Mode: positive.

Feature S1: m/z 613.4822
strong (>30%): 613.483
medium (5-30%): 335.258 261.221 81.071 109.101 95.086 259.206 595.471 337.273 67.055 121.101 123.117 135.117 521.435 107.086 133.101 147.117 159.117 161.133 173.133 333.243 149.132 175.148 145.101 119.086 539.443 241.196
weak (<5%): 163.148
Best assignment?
The ion is C39H65O5+. Likely class: Glycerolipids. Eluted at 7.2 min.
Peak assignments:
m/z 613.483 C39H65O5+ (precursor)
m/z 595.471 C39H63O4+
m/z 521.435 C36H57O2+
m/z 337.273 C21H37O3+
m/z 335.258 C21H35O3+
m/z 333.243 C21H33O3+
m/z 261.221 C18H29O+
m/z 259.206 C18H27O+
m/z 241.196 C18H25+
m/z 175.148 C13H19+
m/z 173.133 C13H17+
m/z 163.148 C12H19+
m/z 161.133 C12H17+
m/z 159.117 C12H15+
m/z 149.132 C11H17+
m/z 147.117 C11H15+
m/z 145.101 C11H13+
m/z 135.117 C10H15+
m/z 133.101 C10H13+
m/z 123.117 C9H15+
m/z 121.101 C9H13+
m/z 119.086 C9H11+
m/z 109.101 C8H13+
m/z 107.086 C8H11+
m/z 95.086 C7H11+
m/z 81.071 C6H9+
m/z 67.055 C5H7+

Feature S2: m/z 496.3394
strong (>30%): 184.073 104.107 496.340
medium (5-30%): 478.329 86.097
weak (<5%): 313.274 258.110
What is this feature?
LPC 16:0, C24H50NO7P, [M+H]+; lysophosphatidylcholine by its class-specific fragments. Eluted at 7.2 min.
Peak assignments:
m/z 496.340 C24H51NO7P+ (precursor)
m/z 478.329 C24H49NO6P+
m/z 184.073 C5H15NO4P+
m/z 104.107 C5H14NO+
m/z 86.097 C5H12N+

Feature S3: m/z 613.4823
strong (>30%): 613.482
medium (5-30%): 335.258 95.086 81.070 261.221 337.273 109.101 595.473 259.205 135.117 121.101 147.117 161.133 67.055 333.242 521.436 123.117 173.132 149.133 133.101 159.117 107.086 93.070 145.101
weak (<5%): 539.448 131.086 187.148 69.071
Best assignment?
The ion is C39H65O5+. Likely class: Glycerolipids. Eluted at 7.3 min.
Peak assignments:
m/z 613.482 C39H65O5+ (precursor)
m/z 595.473 C39H63O4+
m/z 539.448 C36H59O3+
m/z 521.436 C36H57O2+
m/z 337.273 C21H37O3+
m/z 335.258 C21H35O3+
m/z 333.242 C21H33O3+
m/z 261.221 C18H29O+
m/z 259.205 C18H27O+
m/z 187.148 C14H19+
m/z 173.132 C13H17+
m/z 161.133 C12H17+
m/z 159.117 C12H15+
m/z 149.133 C11H17+
m/z 147.117 C11H15+
m/z 145.101 C11H13+
m/z 135.117 C10H15+
m/z 133.101 C10H13+
m/z 131.086 C10H11+
m/z 123.117 C9H15+
m/z 121.101 C9H13+
m/z 109.101 C8H13+
m/z 107.086 C8H11+
m/z 95.086 C7H11+
m/z 93.070 C7H9+
m/z 81.070 C6H9+
m/z 69.071 C5H9+
m/z 67.055 C5H7+

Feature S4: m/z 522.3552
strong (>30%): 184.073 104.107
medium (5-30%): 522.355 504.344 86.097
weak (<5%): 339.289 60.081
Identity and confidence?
Lipid: LPC 18:1 (C26H52NO7P, [M+H]+). Double-bond position and branching are not determined. Eluted at 7.4 min.
Peak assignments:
m/z 522.355 C26H53NO7P+ (precursor)
m/z 504.344 C26H51NO6P+
m/z 184.073 C5H15NO4P+
m/z 104.107 C5H14NO+
m/z 86.097 C5H12N+

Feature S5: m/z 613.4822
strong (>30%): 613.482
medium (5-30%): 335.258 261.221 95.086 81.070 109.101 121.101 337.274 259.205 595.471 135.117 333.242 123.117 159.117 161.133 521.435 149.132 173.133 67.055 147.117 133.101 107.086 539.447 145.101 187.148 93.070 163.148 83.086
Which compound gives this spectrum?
The ion is C39H65O5+. Likely class: Glycerolipids. Eluted at 7.3 min.
Peak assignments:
m/z 613.482 C39H65O5+ (precursor)
m/z 595.471 C39H63O4+
m/z 539.447 C36H59O3+
m/z 521.435 C36H57O2+
m/z 337.274 C21H37O3+
m/z 335.258 C21H35O3+
m/z 333.242 C21H33O3+
m/z 261.221 C18H29O+
m/z 259.205 C18H27O+
m/z 187.148 C14H19+
m/z 173.133 C13H17+
m/z 163.148 C12H19+
m/z 161.133 C12H17+
m/z 159.117 C12H15+
m/z 149.132 C11H17+
m/z 147.117 C11H15+
m/z 145.101 C11H13+
m/z 135.117 C10H15+
m/z 133.101 C10H13+
m/z 123.117 C9H15+
m/z 121.101 C9H13+
m/z 109.101 C8H13+
m/z 107.086 C8H11+
m/z 95.086 C7H11+
m/z 93.070 C7H9+
m/z 83.086 C6H11+
m/z 81.070 C6H9+
m/z 67.055 C5H7+

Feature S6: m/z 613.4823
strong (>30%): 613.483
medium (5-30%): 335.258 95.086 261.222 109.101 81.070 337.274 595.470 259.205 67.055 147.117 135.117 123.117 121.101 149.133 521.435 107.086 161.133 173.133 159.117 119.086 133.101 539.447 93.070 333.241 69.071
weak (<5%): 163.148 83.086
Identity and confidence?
The ion is C39H65O5+. Likely class: Glycerolipids. Eluted at 7.2 min.
Peak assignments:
m/z 613.483 C39H65O5+ (precursor)
m/z 595.470 C39H63O4+
m/z 539.447 C36H59O3+
m/z 521.435 C36H57O2+
m/z 337.274 C21H37O3+
m/z 335.258 C21H35O3+
m/z 333.241 C21H33O3+
m/z 261.222 C18H29O+
m/z 259.205 C18H27O+
m/z 173.133 C13H17+
m/z 163.148 C12H19+
m/z 161.133 C12H17+
m/z 159.117 C12H15+
m/z 149.133 C11H17+
m/z 147.117 C11H15+
m/z 135.117 C10H15+
m/z 133.101 C10H13+
m/z 123.117 C9H15+
m/z 121.101 C9H13+
m/z 119.086 C9H11+
m/z 109.101 C8H13+
m/z 107.086 C8H11+
m/z 95.086 C7H11+
m/z 93.070 C7H9+
m/z 83.086 C6H11+
m/z 81.070 C6H9+
m/z 69.071 C5H9+
m/z 67.055 C5H7+

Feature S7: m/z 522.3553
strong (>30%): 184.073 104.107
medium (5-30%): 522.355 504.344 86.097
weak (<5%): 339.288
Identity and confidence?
Level 3: LPC 18:1 | C26H52NO7P | [M+H]+. Eluted at 7.3 min.
Peak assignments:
m/z 522.355 C26H53NO7P+ (precursor)
m/z 504.344 C26H51NO6P+
m/z 184.073 C5H15NO4P+
m/z 104.107 C5H14NO+
m/z 86.097 C5H12N+

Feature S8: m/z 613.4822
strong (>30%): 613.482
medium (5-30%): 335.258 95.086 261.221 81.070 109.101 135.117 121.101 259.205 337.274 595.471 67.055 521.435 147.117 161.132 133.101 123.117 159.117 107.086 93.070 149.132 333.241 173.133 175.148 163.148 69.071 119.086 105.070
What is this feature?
The ion is C39H65O5+. Likely class: Glycerolipids. Eluted at 7.4 min.
Peak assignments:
m/z 613.482 C39H65O5+ (precursor)
m/z 595.471 C39H63O4+
m/z 521.435 C36H57O2+
m/z 337.274 C21H37O3+
m/z 335.258 C21H35O3+
m/z 333.241 C21H33O3+
m/z 261.221 C18H29O+
m/z 259.205 C18H27O+
m/z 175.148 C13H19+
m/z 173.133 C13H17+
m/z 163.148 C12H19+
m/z 161.132 C12H17+
m/z 159.117 C12H15+
m/z 149.132 C11H17+
m/z 147.117 C11H15+
m/z 135.117 C10H15+
m/z 133.101 C10H13+
m/z 123.117 C9H15+
m/z 121.101 C9H13+
m/z 119.086 C9H11+
m/z 109.101 C8H13+
m/z 107.086 C8H11+
m/z 105.070 C8H9+
m/z 95.086 C7H11+
m/z 93.070 C7H9+
m/z 81.070 C6H9+
m/z 69.071 C5H9+
m/z 67.055 C5H7+

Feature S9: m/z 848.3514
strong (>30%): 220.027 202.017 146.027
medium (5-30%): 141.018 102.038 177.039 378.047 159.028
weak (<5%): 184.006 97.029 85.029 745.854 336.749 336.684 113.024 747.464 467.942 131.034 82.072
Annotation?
Not annotated. Eluted at 7.2 min.

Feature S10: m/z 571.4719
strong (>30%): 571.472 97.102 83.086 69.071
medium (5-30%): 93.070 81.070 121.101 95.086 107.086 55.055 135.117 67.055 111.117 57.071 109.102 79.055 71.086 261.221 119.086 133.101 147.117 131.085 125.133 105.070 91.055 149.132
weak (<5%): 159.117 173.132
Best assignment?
The ion is C37H63O4+. Likely class: Glycerolipids. Eluted at 7.2 min.
Peak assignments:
m/z 571.472 C37H63O4+ (precursor)
m/z 261.221 C18H29O+
m/z 159.117 C12H15+
m/z 149.132 C11H17+
m/z 147.117 C11H15+
m/z 135.117 C10H15+
m/z 133.101 C10H13+
m/z 131.085 C10H11+
m/z 125.133 C9H17+
m/z 121.101 C9H13+
m/z 119.086 C9H11+
m/z 111.117 C8H15+
m/z 109.102 C8H13+
m/z 107.086 C8H11+
m/z 105.070 C8H9+
m/z 97.102 C7H13+
m/z 95.086 C7H11+
m/z 93.070 C7H9+
m/z 91.055 C7H7+
m/z 83.086 C6H11+
m/z 81.070 C6H9+
m/z 79.055 C6H7+
m/z 71.086 C5H11+
m/z 69.071 C5H9+
m/z 67.055 C5H7+
m/z 57.071 C4H9+
m/z 55.055 C4H7+

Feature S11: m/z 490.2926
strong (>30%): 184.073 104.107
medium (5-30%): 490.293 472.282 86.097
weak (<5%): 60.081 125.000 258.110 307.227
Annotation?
Fragments are those of a lysophosphatidylcholine. Mass fits LPC 16:3, C24H44NO7P, as [M+H]+. Double-bond position and branching are not determined. Eluted at 7.2 min.
Peak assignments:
m/z 490.293 C24H45NO7P+ (precursor)
m/z 472.282 C24H43NO6P+
m/z 184.073 C5H15NO4P+
m/z 104.107 C5H14NO+
m/z 86.097 C5H12N+

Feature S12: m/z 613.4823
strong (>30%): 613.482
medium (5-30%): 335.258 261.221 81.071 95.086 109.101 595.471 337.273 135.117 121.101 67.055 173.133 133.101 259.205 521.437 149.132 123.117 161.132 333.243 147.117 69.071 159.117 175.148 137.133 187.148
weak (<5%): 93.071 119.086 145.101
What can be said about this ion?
The ion is C39H65O5+. Likely class: Glycerolipids. Eluted at 7.2 min.
Peak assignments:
m/z 613.482 C39H65O5+ (precursor)
m/z 595.471 C39H63O4+
m/z 521.437 C36H57O2+
m/z 337.273 C21H37O3+
m/z 335.258 C21H35O3+
m/z 333.243 C21H33O3+
m/z 261.221 C18H29O+
m/z 259.205 C18H27O+
m/z 187.148 C14H19+
m/z 175.148 C13H19+
m/z 173.133 C13H17+
m/z 161.132 C12H17+
m/z 159.117 C12H15+
m/z 149.132 C11H17+
m/z 147.117 C11H15+
m/z 145.101 C11H13+
m/z 137.133 C10H17+
m/z 135.117 C10H15+
m/z 133.101 C10H13+
m/z 123.117 C9H15+
m/z 121.101 C9H13+
m/z 119.086 C9H11+
m/z 109.101 C8H13+
m/z 95.086 C7H11+
m/z 93.071 C7H9+
m/z 81.071 C6H9+
m/z 69.071 C5H9+
m/z 67.055 C5H7+

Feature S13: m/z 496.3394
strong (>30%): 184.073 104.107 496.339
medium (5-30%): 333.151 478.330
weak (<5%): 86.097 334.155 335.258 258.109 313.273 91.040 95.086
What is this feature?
[M+H]+ of LPC 16:0, C24H50NO7P (rule-based lipid annotation). Eluted at 7.2 min.
Peak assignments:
m/z 496.339 C24H51NO7P+ (precursor)
m/z 478.330 C24H49NO6P+
m/z 184.073 C5H15NO4P+
m/z 104.107 C5H14NO+
m/z 86.097 C5H12N+

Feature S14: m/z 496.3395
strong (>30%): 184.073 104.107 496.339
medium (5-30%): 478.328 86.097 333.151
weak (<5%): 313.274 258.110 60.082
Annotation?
Fragments are those of a lysophosphatidylcholine. Mass fits LPC 16:0, C24H50NO7P, as [M+H]+. Eluted at 7.2 min.
Peak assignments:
m/z 496.339 C24H51NO7P+ (precursor)
m/z 478.328 C24H49NO6P+
m/z 184.073 C5H15NO4P+
m/z 104.107 C5H14NO+
m/z 86.097 C5H12N+

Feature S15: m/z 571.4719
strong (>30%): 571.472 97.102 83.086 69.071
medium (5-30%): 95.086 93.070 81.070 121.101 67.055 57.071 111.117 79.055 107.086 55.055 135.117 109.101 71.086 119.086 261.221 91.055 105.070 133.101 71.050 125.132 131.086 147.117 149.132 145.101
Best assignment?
The ion is C37H63O4+. Likely class: Glycerolipids. Eluted at 7.1 min.
Peak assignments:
m/z 571.472 C37H63O4+ (precursor)
m/z 261.221 C18H29O+
m/z 149.132 C11H17+
m/z 147.117 C11H15+
m/z 145.101 C11H13+
m/z 135.117 C10H15+
m/z 133.101 C10H13+
m/z 131.086 C10H11+
m/z 125.132 C9H17+
m/z 121.101 C9H13+
m/z 119.086 C9H11+
m/z 111.117 C8H15+
m/z 109.101 C8H13+
m/z 107.086 C8H11+
m/z 105.070 C8H9+
m/z 97.102 C7H13+
m/z 95.086 C7H11+
m/z 93.070 C7H9+
m/z 91.055 C7H7+
m/z 83.086 C6H11+
m/z 81.070 C6H9+
m/z 79.055 C6H7+
m/z 71.086 C5H11+
m/z 71.050 C4H7O+
m/z 69.071 C5H9+
m/z 67.055 C5H7+
m/z 57.071 C4H9+
m/z 55.055 C4H7+

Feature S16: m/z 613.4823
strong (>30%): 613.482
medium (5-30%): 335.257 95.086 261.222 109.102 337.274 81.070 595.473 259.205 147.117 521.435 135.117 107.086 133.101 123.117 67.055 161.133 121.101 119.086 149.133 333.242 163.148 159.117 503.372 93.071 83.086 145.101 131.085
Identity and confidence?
The ion is C39H65O5+. Likely class: Glycerolipids. Eluted at 7.1 min.
Peak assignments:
m/z 613.482 C39H65O5+ (precursor)
m/z 595.473 C39H63O4+
m/z 521.435 C36H57O2+
m/z 503.372 C31H51O5+
m/z 337.274 C21H37O3+
m/z 335.257 C21H35O3+
m/z 333.242 C21H33O3+
m/z 261.222 C18H29O+
m/z 259.205 C18H27O+
m/z 163.148 C12H19+
m/z 161.133 C12H17+
m/z 159.117 C12H15+
m/z 149.133 C11H17+
m/z 147.117 C11H15+
m/z 145.101 C11H13+
m/z 135.117 C10H15+
m/z 133.101 C10H13+
m/z 131.085 C10H11+
m/z 123.117 C9H15+
m/z 121.101 C9H13+
m/z 119.086 C9H11+
m/z 109.102 C8H13+
m/z 107.086 C8H11+
m/z 95.086 C7H11+
m/z 93.071 C7H9+
m/z 83.086 C6H11+
m/z 81.070 C6H9+
m/z 67.055 C5H7+

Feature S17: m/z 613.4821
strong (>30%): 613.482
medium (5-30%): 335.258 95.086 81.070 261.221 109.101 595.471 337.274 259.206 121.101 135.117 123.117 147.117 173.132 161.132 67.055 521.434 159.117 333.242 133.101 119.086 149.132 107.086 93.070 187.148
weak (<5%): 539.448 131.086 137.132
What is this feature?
The ion is C39H65O5+. Likely class: Glycerolipids. Eluted at 7.3 min.
Peak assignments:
m/z 613.482 C39H65O5+ (precursor)
m/z 595.471 C39H63O4+
m/z 539.448 C36H59O3+
m/z 521.434 C36H57O2+
m/z 337.274 C21H37O3+
m/z 335.258 C21H35O3+
m/z 333.242 C21H33O3+
m/z 261.221 C18H29O+
m/z 259.206 C18H27O+
m/z 187.148 C14H19+
m/z 173.132 C13H17+
m/z 161.132 C12H17+
m/z 159.117 C12H15+
m/z 149.132 C11H17+
m/z 147.117 C11H15+
m/z 137.132 C10H17+
m/z 135.117 C10H15+
m/z 133.101 C10H13+
m/z 131.086 C10H11+
m/z 123.117 C9H15+
m/z 121.101 C9H13+
m/z 119.086 C9H11+
m/z 109.101 C8H13+
m/z 107.086 C8H11+
m/z 95.086 C7H11+
m/z 93.070 C7H9+
m/z 81.070 C6H9+
m/z 67.055 C5H7+

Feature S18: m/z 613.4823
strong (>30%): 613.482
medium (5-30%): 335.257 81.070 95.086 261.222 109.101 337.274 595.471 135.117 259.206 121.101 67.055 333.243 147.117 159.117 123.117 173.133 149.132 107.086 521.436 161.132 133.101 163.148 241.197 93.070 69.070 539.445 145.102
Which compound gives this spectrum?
The ion is C39H65O5+. Likely class: Glycerolipids. Eluted at 7.2 min.
Peak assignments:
m/z 613.482 C39H65O5+ (precursor)
m/z 595.471 C39H63O4+
m/z 539.445 C36H59O3+
m/z 521.436 C36H57O2+
m/z 337.274 C21H37O3+
m/z 335.257 C21H35O3+
m/z 333.243 C21H33O3+
m/z 261.222 C18H29O+
m/z 259.206 C18H27O+
m/z 173.133 C13H17+
m/z 163.148 C12H19+
m/z 161.132 C12H17+
m/z 159.117 C12H15+
m/z 149.132 C11H17+
m/z 147.117 C11H15+
m/z 145.102 C11H13+
m/z 135.117 C10H15+
m/z 133.101 C10H13+
m/z 123.117 C9H15+
m/z 121.101 C9H13+
m/z 109.101 C8H13+
m/z 107.086 C8H11+
m/z 95.086 C7H11+
m/z 93.070 C7H9+
m/z 81.070 C6H9+
m/z 69.070 C5H9+
m/z 67.055 C5H7+

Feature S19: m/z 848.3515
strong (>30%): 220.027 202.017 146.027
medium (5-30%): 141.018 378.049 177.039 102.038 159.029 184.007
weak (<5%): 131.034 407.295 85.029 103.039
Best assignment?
No confident match or formula. Eluted at 7.2 min.

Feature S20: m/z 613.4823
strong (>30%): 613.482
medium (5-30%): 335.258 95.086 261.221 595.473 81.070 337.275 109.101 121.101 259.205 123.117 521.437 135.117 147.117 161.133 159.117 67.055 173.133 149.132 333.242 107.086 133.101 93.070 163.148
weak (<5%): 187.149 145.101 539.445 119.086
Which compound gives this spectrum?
The ion is C39H65O5+. Likely class: Glycerolipids. Eluted at 7.2 min.
Peak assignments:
m/z 613.482 C39H65O5+ (precursor)
m/z 595.473 C39H63O4+
m/z 539.445 C36H59O3+
m/z 521.437 C36H57O2+
m/z 337.275 C21H37O3+
m/z 335.258 C21H35O3+
m/z 333.242 C21H33O3+
m/z 261.221 C18H29O+
m/z 259.205 C18H27O+
m/z 187.149 C14H19+
m/z 173.133 C13H17+
m/z 163.148 C12H19+
m/z 161.133 C12H17+
m/z 159.117 C12H15+
m/z 149.132 C11H17+
m/z 147.117 C11H15+
m/z 145.101 C11H13+
m/z 135.117 C10H15+
m/z 133.101 C10H13+
m/z 123.117 C9H15+
m/z 121.101 C9H13+
m/z 119.086 C9H11+
m/z 109.101 C8H13+
m/z 107.086 C8H11+
m/z 95.086 C7H11+
m/z 93.070 C7H9+
m/z 81.070 C6H9+
m/z 67.055 C5H7+

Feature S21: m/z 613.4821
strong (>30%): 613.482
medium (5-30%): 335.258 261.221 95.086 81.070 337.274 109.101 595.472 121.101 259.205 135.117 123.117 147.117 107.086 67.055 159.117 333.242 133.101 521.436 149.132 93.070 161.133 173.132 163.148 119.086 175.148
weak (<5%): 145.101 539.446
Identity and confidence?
The ion is C39H65O5+. Likely class: Glycerolipids. Eluted at 7.3 min.
Peak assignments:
m/z 613.482 C39H65O5+ (precursor)
m/z 595.472 C39H63O4+
m/z 539.446 C36H59O3+
m/z 521.436 C36H57O2+
m/z 337.274 C21H37O3+
m/z 335.258 C21H35O3+
m/z 333.242 C21H33O3+
m/z 261.221 C18H29O+
m/z 259.205 C18H27O+
m/z 175.148 C13H19+
m/z 173.132 C13H17+
m/z 163.148 C12H19+
m/z 161.133 C12H17+
m/z 159.117 C12H15+
m/z 149.132 C11H17+
m/z 147.117 C11H15+
m/z 145.101 C11H13+
m/z 135.117 C10H15+
m/z 133.101 C10H13+
m/z 123.117 C9H15+
m/z 121.101 C9H13+
m/z 119.086 C9H11+
m/z 109.101 C8H13+
m/z 107.086 C8H11+
m/z 95.086 C7H11+
m/z 93.070 C7H9+
m/z 81.070 C6H9+
m/z 67.055 C5H7+

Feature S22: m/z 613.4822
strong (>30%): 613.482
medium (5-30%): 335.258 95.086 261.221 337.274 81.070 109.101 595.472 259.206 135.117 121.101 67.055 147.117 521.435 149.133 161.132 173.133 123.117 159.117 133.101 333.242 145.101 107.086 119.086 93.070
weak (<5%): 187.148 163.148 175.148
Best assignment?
The ion is C39H65O5+. Likely class: Glycerolipids. Eluted at 7.3 min.
Peak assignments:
m/z 613.482 C39H65O5+ (precursor)
m/z 595.472 C39H63O4+
m/z 521.435 C36H57O2+
m/z 337.274 C21H37O3+
m/z 335.258 C21H35O3+
m/z 333.242 C21H33O3+
m/z 261.221 C18H29O+
m/z 259.206 C18H27O+
m/z 187.148 C14H19+
m/z 175.148 C13H19+
m/z 173.133 C13H17+
m/z 163.148 C12H19+
m/z 161.132 C12H17+
m/z 159.117 C12H15+
m/z 149.133 C11H17+
m/z 147.117 C11H15+
m/z 145.101 C11H13+
m/z 135.117 C10H15+
m/z 133.101 C10H13+
m/z 123.117 C9H15+
m/z 121.101 C9H13+
m/z 119.086 C9H11+
m/z 109.101 C8H13+
m/z 107.086 C8H11+
m/z 95.086 C7H11+
m/z 93.070 C7H9+
m/z 81.070 C6H9+
m/z 67.055 C5H7+

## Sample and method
Organism: Atriplex canescens
MS platform: Orbitrap Fusion
Material: leaf
Setting: botanical garden, adult live plants
Data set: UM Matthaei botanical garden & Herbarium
